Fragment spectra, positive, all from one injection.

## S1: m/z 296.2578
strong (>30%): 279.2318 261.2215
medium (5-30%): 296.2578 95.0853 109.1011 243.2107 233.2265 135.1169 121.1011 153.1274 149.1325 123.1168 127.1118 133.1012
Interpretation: The ion is C18H34NO2+. Estimated probability 1.00. tR 3.3 min.
Annotated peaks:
296.2578 = C18H34NO2+ (precursor)
279.2318 = C18H31O2+ (loss of NH3)
261.2215 = C18H29O+ (loss of H2O + NH3)
243.2107 = C18H27+ (loss of 2 H2O + NH3)
233.2265 = C17H29+ (loss of CH5NO2)
153.1274 = C10H17O+
149.1325 = C11H17+
135.1169 = C10H15+
133.1012 = C10H13+
127.1118 = C8H15O+
123.1168 = C9H15+
121.1011 = C9H13+
109.1011 = C8H13+
95.0853 = C7H11+

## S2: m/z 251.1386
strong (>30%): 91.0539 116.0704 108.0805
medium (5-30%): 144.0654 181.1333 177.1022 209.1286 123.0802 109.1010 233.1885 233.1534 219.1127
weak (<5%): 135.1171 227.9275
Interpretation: C13H18N2O3, [M+H]+: Lacosamide or an isomer (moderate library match). C(=O)(NCc1ccccc1)C(COC)NC(C)=O. tR 3.2 min.
Annotated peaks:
219.1127 = C12H15N2O2+ (loss of CH4O)
209.1286 = C11H17N2O2+ (loss of C2H2O)
177.1022 = C10H13N2O+ (loss of C3H6O2)
144.0654 = C6H10NO3+
116.0704 = C5H10NO2+
108.0805 = C7H10N+
91.0539 = C7H7+

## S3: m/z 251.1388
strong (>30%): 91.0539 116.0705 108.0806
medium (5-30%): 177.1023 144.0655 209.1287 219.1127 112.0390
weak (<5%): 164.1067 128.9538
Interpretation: C13H18N2O3, seen as [M+H]+. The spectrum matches Lacosamide, COCC(NC(C)=O)C(=O)NCc1ccccc1 (MSI level 2). tR 2.9 min.
Annotated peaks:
219.1127 = C12H15N2O2+ (loss of CH4O)
209.1287 = C11H17N2O2+ (loss of C2H2O)
177.1023 = C10H13N2O+ (loss of C3H6O2)
164.1067 = C10H14NO+ (loss of C3H5NO2)
144.0655 = C6H10NO3+ (*C(=O)C(COC)NC(C)=O)
116.0705 = C5H10NO2+ (*C(COC)NC(C)=O)
112.0390 = C5H6NO2+
108.0806 = C7H10N+ (*NCc1ccccc1)
91.0539 = C7H7+ benzyl/tropylium

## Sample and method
Mass spectrometer: LTQ Velos ETD
Run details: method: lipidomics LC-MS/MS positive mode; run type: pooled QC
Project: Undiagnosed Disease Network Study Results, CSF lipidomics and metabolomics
